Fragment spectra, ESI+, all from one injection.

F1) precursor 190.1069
75.044   2% | 103.039   37% (C4H7O3+ (C4H9NO lost)) | 116.070   100% (C5H10NO2+ (C3H6O2 lost)) | 126.091   2% | 172.096   9% (C8H14NO3+ (H2O lost)) |
190.107   96% (C8H16NO4+ precursor)
What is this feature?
Ion formula C8H16NO4+; adduct and structure open. Likely class: Carboxylic acids and derivatives. (p = 1.00). It comes off at 0.3 min.

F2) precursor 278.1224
81.033   2% | 97.028   3% | 100.075   6% (C5H10NO+) | 112.075   4% (C6H10NO+) | 116.070   25% (C5H10NO2+) |
127.039   3% | 128.070   38% (C6H10NO2+) | 142.086   3% | 158.081   2% | 163.042   4% |
196.096   5% (C10H14NO3+ (CH6O4 lost)) | 214.107   19% (C10H16NO4+ (CH2O2 + H2O lost)) | 232.118   24% (C10H18NO5+ (CH2O2 lost)) | 242.102   62% (C11H16NO5+ (2 H2O lost)) | 260.112   100% (C11H18NO6+ (H2O lost))
Which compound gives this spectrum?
C11H20NO7+; most likely C11H19NO7 as [M+H]+. No structure assigned. (p = 0.97). It comes off at 0.4 min.
Ranked candidates for C11H19NO7 [M+H]+: N-(1-Deoxy-1-fructosyl)proline, O=C(O)C1CCCN1CC1(O)OC(CO)C(O)C1O: 27%; O=C(O)C1CCCN1CC1(O)OCC(O)C(O)C1O: 16%; O=C(OCC1OC(O)C(O)C(O)C1O)C1CCCN1: 4%; O=CC(O)C(O)C(O)C(O)CN1CCCC1C(=O)O (in silico): 4%; something else: 49%

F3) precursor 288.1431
81.033   6% (C5H5O+) | 84.081   4% (C5H10N+) | 85.028   3% | 97.028   5% (C5H5O2+) | 99.044   4% |
112.075   2% | 127.039   4% | 128.070   3% | 128.107   6% (C7H14NO+) | 142.086   3% |
144.102   31% (C7H14NO2+) | 154.086   3% | 156.102   23% (C8H14NO2+) | 166.086   3% | 196.096   9% (C10H14NO3+ (C3H8O3 lost)) |
198.112   4% | 214.107   22% (C10H16NO4+ (C3H6O2 lost)) | 226.107   4% | 242.102   12% (C11H16NO5+ (C2H6O lost)) | 252.122   3% |
270.133   100% (C13H20NO5+ (H2O lost)) | 288.143   45% (C13H22NO6+ precursor)
Best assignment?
Ion formula C13H22NO6+; adduct and structure open. (p = 0.97). It comes off at 0.4 min.

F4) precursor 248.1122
81.033   5% (C5H5O+) | 100.075   2% | 112.075   4% | 116.070   11% (C5H10NO2+) | 128.070   13% (C6H10NO2+) |
142.086   4% (C7H12NO2+) | 150.091   4% | 166.086   4% | 168.101   3% | 170.081   2% |
184.096   23% (C9H14NO3+ (CH2O2 + H2O lost)) | 194.081   3% | 202.107   48% (C9H16NO4+ (CH2O2 lost)) | 212.091   79% (C10H14NO4+ (2 H2O lost)) | 230.102   100% (C10H16NO5+ (H2O lost)) |
248.112   9% (C10H18NO6+ precursor)
Annotation?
Ion formula C10H18NO6+; adduct and structure open. (p = 1.00). It comes off at 0.3 min.

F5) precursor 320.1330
81.033   6% (C5H5O+) | 84.081   2% | 97.028   2% | 112.075   9% (C6H10NO+) | 116.070   2% |
128.070   2% | 142.086   6% (C7H12NO2+) | 144.102   11% (C7H14NO2+) | 156.102   4% | 186.112   4% (C9H16NO3+) |
194.081   2% | 210.076   6% (C10H12NO4+) | 222.112   6% (C12H16NO3+ (CH6O5 lost)) | 228.086   13% (C10H14NO5+ (C3H8O3 lost)) | 238.107   4% (C12H16NO4+ (CH6O4 lost)) |
246.097   18% (C10H16NO6+ (C3H6O2 lost)) | 256.081   11% (C11H14NO6+ (C2H8O2 lost)) | 256.117   3% | 266.101   3% | 274.128   7% (C12H20NO6+ (CH2O2 lost)) |
284.112   100% (C13H18NO6+ (2 H2O lost)) | 302.122   29% (C13H20NO7+ (H2O lost)) | 320.133   22% (C13H22NO8+ precursor)
Annotation?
Ion formula C13H22NO8+; adduct and structure open. Likely class: Carboxylic acids and derivatives. (p = 1.00). It comes off at 0.4 min.

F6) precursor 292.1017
81.033   5% (C5H5O+) | 97.028   3% | 112.075   8% (C6H10NO+) | 116.070   9% (C5H10NO2+) | 128.070   7% (C6H10NO2+) |
142.086   7% (C7H12NO2+) | 158.081   5% (C7H12NO3+) | 194.081   5% (C10H12NO3+ (CH6O5 lost)) | 210.076   8% (C10H12NO4+ (CH6O4 lost)) | 228.086   15% (C10H14NO5+ (CH2O2 + H2O lost)) |
238.070   2% | 246.097   50% (C10H16NO6+ (CH2O2 lost)) | 256.081   100% (C11H14NO6+ (2 H2O lost)) | 256.115   3% | 274.091   44% (C11H16NO7+ (H2O lost)) |
274.124   2% | 292.102   24% (C11H18NO8+ precursor)
Which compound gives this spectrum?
Ion formula C11H18NO8+; adduct and structure open. Likely class: Carboxylic acids and derivatives. (p = 1.00). It comes off at 0.4 min.

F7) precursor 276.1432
81.033   4% | 112.075   3% | 142.086   3% | 144.102   13% (C7H14NO2+) | 156.102   5% (C8H14NO2+) |
166.086   5% (C9H12NO2+) | 184.096   16% (C9H14NO3+ (C3H8O3 lost)) | 194.081   3% | 202.107   5% (C9H16NO4+ (C3H6O2 lost)) | 212.091   12% (C10H14NO4+ (C2H8O2 lost)) |
212.125   2% | 222.112   5% (C12H16NO3+ (3 H2O lost)) | 230.138   4% | 240.122   100% (C12H18NO4+ (2 H2O lost)) | 258.133   44% (C12H20NO5+ (H2O lost)) |
276.143   8% (C12H22NO6+ precursor)
What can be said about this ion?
Ion formula C12H22NO6+; adduct and structure open. (p = 0.99). It comes off at 0.4 min.

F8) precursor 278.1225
81.033   2% | 97.028   3% | 100.075   5% (C5H10NO+) | 112.075   3% | 116.070   23% (C5H10NO2+) |
127.039   3% | 128.070   33% (C6H10NO2+) | 196.096   5% (C10H14NO3+ (CH6O4 lost)) | 214.107   19% (C10H16NO4+ (CH2O2 + H2O lost)) | 232.117   25% (C10H18NO5+ (CH2O2 lost)) |
242.102   64% (C11H16NO5+ (2 H2O lost)) | 260.112   100% (C11H18NO6+ (H2O lost)) | 278.122   7% (C11H20NO7+ precursor)
What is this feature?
C11H20NO7+; most likely C11H19NO7 as [M+H]+. No structure assigned. Likely class: Carboxylic acids and derivatives. (p = 0.98). It comes off at 0.3 min.
Ranked candidates for C11H19NO7 [M+H]+: N-(1-Deoxy-1-fructosyl)proline, O=C(O)C1CCCN1CC1(O)OC(CO)C(O)C1O: 27%; O=C(O)C1CCCN1CC1(O)OCC(O)C(O)C1O: 16%; O=C(OCC1OC(O)C(O)C(O)C1O)C1CCCN1: 4%; O=CC(O)C(O)C(O)C(O)CN1CCCC1C(=O)O (in silico): 4%; something else: 49%

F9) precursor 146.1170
75.092   3% | 82.065   16% (C5H8N+ (C2H8O2 lost)) | 84.081   3% | 86.060   9% (C4H8NO+ (C3H8O lost)) | 87.044   100% (C4H7O2+ (C3H9N lost)) |
100.075   14% (C5H10NO+ (C2H6O lost)) | 104.070   3% | 112.112   17% | 128.070   8% | 128.081   2% |
129.138   9% | 146.117   99% (C7H16NO2+ precursor)
Which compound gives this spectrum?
Ion formula C7H16NO2+; adduct and structure open. Likely class: Carboxylic acids and derivatives. (p = 1.00). It comes off at 0.3 min.

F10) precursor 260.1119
81.033   6% (C5H5O+) | 84.081   5% (C5H10N+) | 85.028   3% | 97.028   8% (C5H5O2+) | 99.044   3% |
100.075   14% (C5H10NO+) | 111.044   3% | 112.075   5% (C6H10NO+) | 116.070   30% (C5H10NO2+) | 127.039   5% (C6H7O3+) |
128.070   59% (C6H10NO2+) | 140.106   3% | 142.086   3% | 154.049   2% | 154.086   3% |
166.086   3% | 178.086   2% | 180.101   4% | 194.081   2% | 196.096   12% (C10H14NO3+ (CH2O2 + H2O lost)) |
198.112   3% | 214.107   43% (C10H16NO4+ (CH2O2 lost)) | 224.091   3% | 232.117   37% (C10H18NO5+ (CO lost)) | 242.102   100% (C11H16NO5+ (H2O lost)) |
260.112   93% (C11H18NO6+ precursor)
Best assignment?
Ion formula C11H18NO6+; adduct and structure open. Likely class: Carboxylic acids and derivatives. (p = 1.00). It comes off at 0.3 min.

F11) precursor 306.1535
81.033   3% | 84.081   3% | 97.028   2% | 112.075   3% | 127.039   2% |
128.107   4% (C7H14NO+) | 144.102   32% (C7H14NO2+) | 156.102   20% (C8H14NO2+) | 196.096   6% (C10H14NO3+) | 198.112   2% |
214.107   17% (C10H16NO4+ (C3H8O3 lost)) | 226.107   3% | 232.117   2% | 242.102   8% (C11H16NO5+ (C2H8O2 lost)) | 252.122   3% |
270.133   100% (C13H20NO5+ (2 H2O lost)) | 288.143   71% (C13H22NO6+ (H2O lost)) | 306.153   6% (C13H24NO7+ precursor)
What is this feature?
C13H24NO7+; most likely C13H23NO7 as [M+H]+. No structure assigned. Likely class: Carboxylic acids and derivatives. (p = 0.96). It comes off at 0.4 min.
Ranked candidates for C13H23NO7 [M+H]+: CCOC(=O)C1CCCN1CC(=O)C(O)C(O)C(O)CO (in silico): 15%; CCOC(=O)C1CCCN1CC1(O)OC(CO)C(O)C1O (in silico): 3%; CCOC(=O)C1CCCN1CC1(O)OCC(O)C(O)C1O (in silico): 3%; something else: 79%

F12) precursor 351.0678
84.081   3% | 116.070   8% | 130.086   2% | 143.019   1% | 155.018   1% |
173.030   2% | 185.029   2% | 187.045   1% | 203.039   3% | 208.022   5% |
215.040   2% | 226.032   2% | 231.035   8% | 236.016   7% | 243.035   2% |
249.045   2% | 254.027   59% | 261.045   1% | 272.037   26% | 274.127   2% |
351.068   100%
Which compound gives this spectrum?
No confident match or formula. It comes off at 0.3 min.

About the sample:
Mass spectrometer: Q Exactive
Sample: extract: methanol-water (1:1); method: C18 reverse phase, ESI positive, Q Exactive; material: wine stain extract; run type: standard
Study: phase2 1000 teeth
